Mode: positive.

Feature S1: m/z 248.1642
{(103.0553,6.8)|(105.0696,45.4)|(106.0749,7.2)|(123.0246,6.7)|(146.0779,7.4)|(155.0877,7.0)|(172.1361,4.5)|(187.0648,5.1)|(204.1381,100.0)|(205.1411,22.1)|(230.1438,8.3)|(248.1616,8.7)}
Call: Ion C15H22NO2+, likely [M+H]+ of C15H21NO2; structure open. tR 162 s.
Fragment ions: 105.0696 = C8H9+ loss of C7H13NO2; 204.1381 = C13H18NO+ loss of C2H4O; 248.1616 = precursor

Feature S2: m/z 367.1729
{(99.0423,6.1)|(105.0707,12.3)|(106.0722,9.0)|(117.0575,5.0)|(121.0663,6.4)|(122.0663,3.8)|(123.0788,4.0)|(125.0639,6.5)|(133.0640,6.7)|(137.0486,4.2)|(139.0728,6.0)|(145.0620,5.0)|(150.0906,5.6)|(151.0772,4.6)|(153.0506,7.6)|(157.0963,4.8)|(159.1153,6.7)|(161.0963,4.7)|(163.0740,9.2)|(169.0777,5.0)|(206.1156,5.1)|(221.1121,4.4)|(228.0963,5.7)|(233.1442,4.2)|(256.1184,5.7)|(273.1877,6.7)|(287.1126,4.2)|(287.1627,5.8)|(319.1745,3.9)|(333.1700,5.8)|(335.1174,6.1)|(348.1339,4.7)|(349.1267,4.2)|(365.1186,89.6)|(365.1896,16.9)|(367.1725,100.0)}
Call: No confident match or formula. tR 166 s.

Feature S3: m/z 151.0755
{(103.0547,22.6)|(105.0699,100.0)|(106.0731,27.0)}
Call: Ion C9H11O2+, likely [M+H]+ of C9H10O2; structure open. tR 167 s.
Structure candidates for C9H10O2 [M+H]+, most likely first: 0.14 Phenethyl formate, O=COCCc1ccccc1; 0.04 1-Phenylethyl formate, CC(OC=O)c1ccccc1; 0.82 not listed
Fragment ions: 103.0547 = C8H7+ loss of CH4O2; 105.0699 = C8H9+ loss of CH2O2

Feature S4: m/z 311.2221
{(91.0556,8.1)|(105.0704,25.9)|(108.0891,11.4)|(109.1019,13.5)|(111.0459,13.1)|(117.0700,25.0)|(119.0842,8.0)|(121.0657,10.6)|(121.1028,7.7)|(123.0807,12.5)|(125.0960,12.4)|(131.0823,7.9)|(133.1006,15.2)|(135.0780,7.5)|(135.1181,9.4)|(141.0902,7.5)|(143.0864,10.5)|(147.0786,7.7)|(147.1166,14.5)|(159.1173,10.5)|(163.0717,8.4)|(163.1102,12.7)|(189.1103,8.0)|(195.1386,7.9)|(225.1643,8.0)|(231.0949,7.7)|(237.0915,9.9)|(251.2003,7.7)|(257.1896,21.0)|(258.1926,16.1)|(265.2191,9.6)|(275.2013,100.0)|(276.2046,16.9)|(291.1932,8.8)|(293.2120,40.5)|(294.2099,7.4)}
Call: Ion formula C18H31O4+; adduct and structure open. tR 179 s.
Fragment ions: 105.0704 = C8H9+; 109.1019 = C8H13+; 117.0700 = C9H9+ loss of C9H22O4; 121.0657 = C8H9O+ loss of C10H22O3; 123.0807 = C8H11O+ loss of C10H20O3; 125.0960 = C8H13O+ loss of C10H18O3; 133.1006 = C10H13+ loss of C8H18O4; 141.0902 = C8H13O2+ loss of C10H18O2; 143.0864 = C11H11+ loss of C7H20O4; 147.1166 = C11H15+ loss of C7H16O4; 159.1173 = C12H15+ loss of C6H16O4; 195.1386 = C12H19O2+ loss of C6H12O2; 225.1643 = C17H21+ loss of CH10O4; 251.2003 = C16H27O2+ loss of C2H4O2; 257.1896 = C18H25O+ loss of 3 H2O; 275.2013 = C18H27O2+ loss of 2 H2O; 293.2120 = C18H29O3+ loss of H2O

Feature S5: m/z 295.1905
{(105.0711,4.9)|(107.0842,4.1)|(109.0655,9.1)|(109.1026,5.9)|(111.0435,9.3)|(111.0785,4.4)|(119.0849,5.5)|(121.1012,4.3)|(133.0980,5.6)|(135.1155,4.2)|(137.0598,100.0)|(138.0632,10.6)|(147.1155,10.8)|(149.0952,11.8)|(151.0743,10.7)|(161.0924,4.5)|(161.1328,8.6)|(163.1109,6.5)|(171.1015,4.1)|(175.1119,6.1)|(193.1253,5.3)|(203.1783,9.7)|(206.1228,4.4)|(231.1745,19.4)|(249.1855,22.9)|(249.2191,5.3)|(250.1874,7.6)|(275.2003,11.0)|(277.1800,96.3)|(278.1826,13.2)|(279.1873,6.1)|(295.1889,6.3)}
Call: Ion C17H27O4+, likely [M+H]+ of C17H26O4; structure open. tR 203 s.
Fragment ions: 109.0655 = C7H9O+ loss of C10H18O3; 111.0435 = C6H7O2+ loss of C11H20O2; 119.0849 = C9H11+ loss of C8H16O4; 121.1012 = C9H13+ loss of C8H14O4; 137.0598 = C8H9O2+ loss of C9H18O2; 149.0952 = C10H13O+ loss of C7H14O3; 151.0743 = C9H11O2+ loss of C8H16O2; 161.1328 = C12H17+ loss of C5H10O4; 163.1109 = C11H15O+ loss of C6H12O3; 171.1015 = C9H15O3+ loss of C8H12O; 175.1119 = C12H15O+ loss of C5H12O3; 203.1783 = C15H23+ loss of C2H4O4; 231.1745 = C16H23O+ loss of CH2O2 + H2O; 249.1855 = C16H25O2+ loss of CH2O2; 277.1800 = C17H25O3+ loss of H2O; 295.1889 = precursor

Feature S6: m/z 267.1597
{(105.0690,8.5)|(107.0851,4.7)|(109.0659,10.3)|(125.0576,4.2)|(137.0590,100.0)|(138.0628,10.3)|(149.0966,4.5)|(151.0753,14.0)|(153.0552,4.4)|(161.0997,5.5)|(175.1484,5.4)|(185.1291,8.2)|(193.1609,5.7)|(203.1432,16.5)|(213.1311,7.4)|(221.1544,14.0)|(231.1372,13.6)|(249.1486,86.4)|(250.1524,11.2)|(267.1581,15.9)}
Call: Ion formula C15H23O4+; adduct and structure open. tR 209 s.
Fragment ions: 105.0690 = C8H9+ loss of C7H14O4; 107.0851 = C8H11+ loss of C7H12O4; 137.0590 = C8H9O2+ loss of C7H14O2; 149.0966 = C10H13O+ loss of C5H10O3; 151.0753 = C9H11O2+ loss of C6H12O2; 153.0552 = C8H9O3+ loss of C7H14O; 175.1484 = C13H19+ loss of C2H4O4; 203.1432 = C14H19O+ loss of CH2O2 + H2O; 221.1544 = C14H21O2+ loss of CH2O2; 231.1372 = C15H19O2+ loss of 2 H2O; 249.1486 = C15H21O3+ loss of H2O; 267.1581 = precursor

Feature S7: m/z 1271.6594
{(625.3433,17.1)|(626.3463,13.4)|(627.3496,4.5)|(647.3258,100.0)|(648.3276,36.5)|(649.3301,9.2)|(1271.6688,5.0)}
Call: Unknown. tR 222 s.

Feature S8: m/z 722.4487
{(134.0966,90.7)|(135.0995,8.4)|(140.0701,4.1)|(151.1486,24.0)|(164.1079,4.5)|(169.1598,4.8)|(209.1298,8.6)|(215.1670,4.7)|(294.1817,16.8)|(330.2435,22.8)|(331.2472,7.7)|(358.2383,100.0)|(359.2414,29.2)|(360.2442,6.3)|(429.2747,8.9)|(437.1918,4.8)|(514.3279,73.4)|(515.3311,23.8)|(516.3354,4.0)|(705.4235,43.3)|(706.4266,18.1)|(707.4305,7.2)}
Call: Ion C40H60N5O7+, likely [M+H]+ of C40H59N5O7; structure open. Class: Carboxylic acids and derivatives. tR 231 s.
Fragment ions: 134.0966 = C9H12N+; 140.0701 = C7H10NO2+; 151.1486 = C11H19+; 164.1079 = C10H14NO+; 294.1817 = C15H24N3O3+; 330.2435 = C21H32NO2+; 358.2383 = C22H32NO3+; 429.2747 = C25H37N2O4+; 705.4235 = C40H57N4O7+ loss of NH3

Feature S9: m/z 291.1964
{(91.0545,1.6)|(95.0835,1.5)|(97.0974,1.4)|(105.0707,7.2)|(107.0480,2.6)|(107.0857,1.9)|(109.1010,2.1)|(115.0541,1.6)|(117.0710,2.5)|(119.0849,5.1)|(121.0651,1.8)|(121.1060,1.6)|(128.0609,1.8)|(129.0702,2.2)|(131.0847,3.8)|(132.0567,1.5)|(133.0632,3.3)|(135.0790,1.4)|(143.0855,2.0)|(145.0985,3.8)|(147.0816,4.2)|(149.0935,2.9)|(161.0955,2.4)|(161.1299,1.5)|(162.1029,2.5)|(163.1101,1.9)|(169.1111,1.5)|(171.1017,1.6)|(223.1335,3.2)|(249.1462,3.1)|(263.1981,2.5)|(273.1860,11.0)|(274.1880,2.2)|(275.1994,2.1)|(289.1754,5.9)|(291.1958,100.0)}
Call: Ion formula C18H27O3+; adduct and structure open. tR 254 s.
Fragment ions: 91.0545 = C7H7+; 105.0707 = C8H9+ loss of C10H18O3; 107.0480 = C7H7O+ loss of C11H20O2; 107.0857 = C8H11+ loss of C10H16O3; 109.1010 = C8H13+ loss of C10H14O3; 115.0541 = C9H7+ loss of C9H20O3; 119.0849 = C9H11+ loss of C9H16O3; 121.0651 = C8H9O+ loss of C10H18O2; 128.0609 = C10H8+•; 129.0702 = C10H9+ loss of C8H18O3; 131.0847 = C10H11+ loss of C8H16O3; 132.0567 = C9H8O+•; 143.0855 = C11H11+ loss of C7H16O3; 161.0955 = C11H13O+ loss of C7H14O2; 162.1029 = C11H14O+•; 171.1017 = C9H15O3+ loss of C9H12; 223.1335 = C13H19O3+ loss of C5H8; 273.1860 = C18H25O2+ loss of H2O; 291.1958 = precursor

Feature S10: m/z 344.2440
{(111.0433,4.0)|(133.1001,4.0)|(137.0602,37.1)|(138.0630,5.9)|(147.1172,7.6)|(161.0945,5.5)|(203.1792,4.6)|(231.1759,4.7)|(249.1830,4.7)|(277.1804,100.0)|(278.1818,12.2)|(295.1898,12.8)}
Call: Ion C18H34NO5+, likely [M+NH4]+ of C18H30O5; structure open. tR 257 s.
Structure candidates for C18H30O5 [M+NH4]+, most likely first: 0.21 11-(2-methoxy-3,4-dimethyl-5-oxofuran-2-yl)undecanoic acid, COC1(CCCCCCCCCCC(=O)O)OC(=O)C(C)=C1C; 0.05 COC(=O)CCCCCCCCCCC1(O)OC(=O)C(C)=C1C; 0.04 methyl 13-oxo-13-(2-oxooxolan-3-yl)tridecanoate, COC(=O)CCCCCCCCCCCC(=O)C1CCOC1=O; 0.70 not listed
Fragment ions: 111.0433 = C6H7O2+; 133.1001 = C10H13+; 137.0602 = C8H9O2+; 147.1172 = C11H15+ loss of C7H19NO5; 203.1792 = C15H23+ loss of C3H11NO5; 277.1804 = C17H25O3+ loss of CH9NO2; 295.1898 = C17H27O4+ loss of CH7NO

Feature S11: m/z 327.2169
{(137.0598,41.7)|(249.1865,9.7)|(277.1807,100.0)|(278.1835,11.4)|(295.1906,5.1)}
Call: Ion C18H31O5+, likely [M+H]+ of C18H30O5; structure open. tR 257 s.
Structure candidates for C18H30O5 [M+H]+, most likely first: 0.41 11-(2-methoxy-3,4-dimethyl-5-oxofuran-2-yl)undecanoic acid, COC1(CCCCCCCCCCC(=O)O)OC(=O)C(C)=C1C; 0.11 COC(=O)CCCCCCCCCCC1(O)OC(=O)C(C)=C1C; 0.48 not listed
Fragment ions: 137.0598 = C8H9O2+ loss of C10H22O3; 277.1807 = C17H25O3+ loss of CH6O2; 295.1906 = C17H27O4+ loss of CH4O

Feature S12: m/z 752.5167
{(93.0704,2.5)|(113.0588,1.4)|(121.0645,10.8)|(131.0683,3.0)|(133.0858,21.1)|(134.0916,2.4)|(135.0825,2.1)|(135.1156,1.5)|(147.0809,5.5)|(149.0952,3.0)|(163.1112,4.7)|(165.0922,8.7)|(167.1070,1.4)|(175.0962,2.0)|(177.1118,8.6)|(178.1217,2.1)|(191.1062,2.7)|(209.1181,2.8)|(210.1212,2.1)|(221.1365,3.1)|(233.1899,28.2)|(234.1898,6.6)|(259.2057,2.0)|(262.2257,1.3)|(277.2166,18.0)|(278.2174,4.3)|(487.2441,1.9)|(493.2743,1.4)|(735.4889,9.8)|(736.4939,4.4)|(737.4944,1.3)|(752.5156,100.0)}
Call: Ion C38H74NO13+, likely [M+NH4]+ of C38H70O13; structure open. tR 320 s.
Structure candidates for C38H70O13 [M+NH4]+, most likely first: 0.48 CC(C)(C)CC(C)(C)c1ccc(OCCOCCOCCOCCOCCOCCOCCOCCOCCOCCOCCOCCO)cc1; 0.12 CCCCCCCCc1ccc(OCCOCCOCCOCCOCCOCCOCCOCCOCCOCCOCCOCCO)cc1; 0.40 not listed
Fragment ions: 93.0704 = C7H9+; 113.0588 = C6H9O2+; 121.0645 = C8H9O+; 133.0858 = C6H13O3+; 147.0809 = C10H11O+; 149.0952 = C10H13O+; 163.1112 = C11H15O+; 167.1070 = C10H15O2+; 175.0962 = C8H15O4+; 177.1118 = C8H17O4+; 178.1217 = C11H16NO+; 191.1062 = C12H15O2+; 209.1181 = C12H17O3+; 233.1899 = C16H25O+; 259.2057 = C18H27O+; 277.2166 = C18H29O2+; 735.4889 = C38H71O13+ loss of NH3; 752.5156 = precursor

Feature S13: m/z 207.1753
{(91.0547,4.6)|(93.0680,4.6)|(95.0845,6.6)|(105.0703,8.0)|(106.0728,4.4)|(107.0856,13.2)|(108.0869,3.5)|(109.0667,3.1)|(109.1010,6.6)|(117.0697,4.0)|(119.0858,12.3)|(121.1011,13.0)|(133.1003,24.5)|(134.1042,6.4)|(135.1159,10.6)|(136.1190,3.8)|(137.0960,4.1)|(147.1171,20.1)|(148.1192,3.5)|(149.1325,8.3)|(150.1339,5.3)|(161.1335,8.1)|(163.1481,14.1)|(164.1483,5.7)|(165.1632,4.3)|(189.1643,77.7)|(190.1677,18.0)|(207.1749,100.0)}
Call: Ion formula C14H23O+; adduct and structure open. tR 323 s.
Fragment ions: 91.0547 = C7H7+ loss of C7H16O; 95.0845 = C7H11+ loss of C7H12O; 105.0703 = C8H9+ loss of C6H14O; 107.0856 = C8H11+ loss of C6H12O; 109.1010 = C8H13+ loss of C6H10O; 119.0858 = C9H11+ loss of C5H12O; 121.1011 = C9H13+ loss of C5H10O; 133.1003 = C10H13+ loss of C4H10O; 135.1159 = C10H15+ loss of C4H8O; 137.0960 = C9H13O+ loss of C5H10; 147.1171 = C11H15+ loss of C3H8O; 149.1325 = C11H17+ loss of C3H6O; 161.1335 = C12H17+ loss of C2H6O; 163.1481 = C12H19+ loss of C2H4O; 165.1632 = C12H21+ loss of C2H2O; 189.1643 = C14H21+ loss of H2O; 207.1749 = precursor

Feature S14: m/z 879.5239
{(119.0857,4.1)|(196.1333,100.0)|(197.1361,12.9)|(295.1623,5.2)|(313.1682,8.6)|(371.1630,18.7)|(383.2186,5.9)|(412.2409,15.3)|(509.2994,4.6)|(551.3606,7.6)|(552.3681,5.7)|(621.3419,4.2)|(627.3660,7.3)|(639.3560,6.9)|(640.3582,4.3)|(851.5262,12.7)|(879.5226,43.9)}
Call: Ion C47H71N6O10+, likely [M+H]+ of C47H70N6O10; structure open. Class: Peptidomimetics. tR 324 s.
Structure candidates for C47H70N6O10 [M+H]+, most likely first: 0.50 dolastatin 16, CC1OC(=O)C(C)C(C(C)C)NC(=O)C2CCCN2C(=O)C(C(C)Cc2ccccc2)NC(=O)C2CCCN2C(=O)C(C(C)C)N(C)C(=O)C(C(C)C)OC(=O)C2CCCN2C1=O; 0.50 not listed
Fragment ions: 119.0857 = C9H11+; 196.1333 = C11H18NO2+; 313.1682 = C22H21N2+; 851.5262 = C46H71N6O9+ loss of CO; 879.5226 = precursor

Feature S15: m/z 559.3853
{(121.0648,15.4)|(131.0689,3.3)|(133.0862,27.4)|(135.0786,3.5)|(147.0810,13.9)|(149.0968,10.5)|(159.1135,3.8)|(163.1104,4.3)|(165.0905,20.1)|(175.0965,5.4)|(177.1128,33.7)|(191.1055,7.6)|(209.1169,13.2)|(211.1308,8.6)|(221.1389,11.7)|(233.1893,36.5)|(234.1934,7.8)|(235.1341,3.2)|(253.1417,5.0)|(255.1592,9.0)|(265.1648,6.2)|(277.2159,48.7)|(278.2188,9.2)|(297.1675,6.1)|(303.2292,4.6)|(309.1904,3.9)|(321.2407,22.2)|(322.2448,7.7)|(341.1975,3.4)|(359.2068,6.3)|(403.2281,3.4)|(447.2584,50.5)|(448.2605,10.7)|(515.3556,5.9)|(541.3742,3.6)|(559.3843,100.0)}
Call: Ion C30H55O9+, likely [M+H]+ of C30H54O9; structure open. tR 326 s.
Structure candidates for C30H54O9 [M+H]+, most likely first: 0.46 Anapoe-X-114, CC(C)(C)CC(C)(C)c1ccc(OCCOCCOCCOCCOCCOCCOCCOCCO)cc1; 0.54 not listed
Fragment ions: 121.0648 = C8H9O+; 133.0862 = C6H13O3+; 147.0810 = C10H11O+; 149.0968 = C10H13O+; 165.0905 = C10H13O2+; 175.0965 = C8H15O4+; 177.1128 = C8H17O4+; 191.1055 = C12H15O2+; 209.1169 = C12H17O3+; 221.1389 = C10H21O5+; 233.1893 = C16H25O+; 235.1341 = C14H19O3+; 253.1417 = C14H21O4+; 255.1592 = C14H23O4+; 265.1648 = C12H25O6+; 277.2159 = C18H29O2+; 297.1675 = C16H25O5+; 309.1904 = C14H29O7+; 321.2407 = C20H33O3+; 341.1975 = C18H29O6+; 359.2068 = C18H31O7+; 447.2584 = C22H39O9+ loss of C8H16; 515.3556 = C28H51O8+ loss of C2H4O; 541.3742 = C30H53O8+ loss of H2O; 559.3843 = precursor

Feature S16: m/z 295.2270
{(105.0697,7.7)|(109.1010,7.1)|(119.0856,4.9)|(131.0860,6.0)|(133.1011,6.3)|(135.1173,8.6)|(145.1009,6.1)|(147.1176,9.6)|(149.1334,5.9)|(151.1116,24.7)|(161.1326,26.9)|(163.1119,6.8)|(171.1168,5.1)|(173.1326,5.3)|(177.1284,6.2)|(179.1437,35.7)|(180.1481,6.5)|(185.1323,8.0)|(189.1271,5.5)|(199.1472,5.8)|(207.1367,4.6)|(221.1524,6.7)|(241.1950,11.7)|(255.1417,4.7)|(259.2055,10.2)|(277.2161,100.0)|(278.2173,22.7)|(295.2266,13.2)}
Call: Ion C18H31O3+, likely [M+H]+ of C18H30O3; structure open. tR 350 s.
Fragment ions: 105.0697 = C8H9+ loss of C10H22O3; 109.1010 = C8H13+ loss of C10H18O3; 119.0856 = C9H11+ loss of C9H20O3; 131.0860 = C10H11+ loss of C8H20O3; 133.1011 = C10H13+ loss of C8H18O3; 135.1173 = C10H15+ loss of C8H16O3; 145.1009 = C11H13+ loss of C7H18O3; 147.1176 = C11H15+ loss of C7H16O3; 149.1334 = C11H17+ loss of C7H14O3; 151.1116 = C10H15O+ loss of C8H16O2; 161.1326 = C12H17+ loss of C6H14O3; 163.1119 = C11H15O+ loss of C7H16O2; 177.1284 = C12H17O+ loss of C6H14O2; 179.1437 = C12H19O+ loss of C6H12O2; 199.1472 = C15H19+ loss of C3H12O3; 207.1367 = C13H19O2+ loss of C5H12O; 221.1524 = C14H21O2+ loss of C4H10O; 241.1950 = C18H25+ loss of 3 H2O; 259.2055 = C18H27O+ loss of 2 H2O; 277.2161 = C18H29O2+ loss of H2O; 295.2266 = precursor

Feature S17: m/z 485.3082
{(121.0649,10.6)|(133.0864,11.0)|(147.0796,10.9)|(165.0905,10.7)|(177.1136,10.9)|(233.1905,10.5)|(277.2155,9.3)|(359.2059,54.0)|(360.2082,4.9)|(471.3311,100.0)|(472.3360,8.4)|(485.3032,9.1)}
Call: No annotation. tR 355 s.

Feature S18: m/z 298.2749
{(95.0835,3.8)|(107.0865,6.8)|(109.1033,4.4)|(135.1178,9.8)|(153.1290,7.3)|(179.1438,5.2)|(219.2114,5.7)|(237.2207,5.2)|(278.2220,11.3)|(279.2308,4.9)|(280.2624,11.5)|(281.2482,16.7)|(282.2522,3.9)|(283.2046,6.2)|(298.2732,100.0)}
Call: Ion C18H36NO2+, likely [M+H]+ of C18H35NO2; structure open. tR 361 s.
Fragment ions: 107.0865 = C8H11+ loss of C10H25NO2; 135.1178 = C10H15+ loss of C8H21NO2; 219.2114 = C16H27+ loss of C2H9NO2; 237.2207 = C16H29O+ loss of C2H7NO; 280.2624 = C18H34NO+ loss of H2O; 281.2482 = C18H33O2+ loss of NH3; 298.2732 = precursor

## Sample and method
Organism: Cyanobacteria
Mass spectrometer: maXis
Study: Cyanobacteria Plate 32 33 34
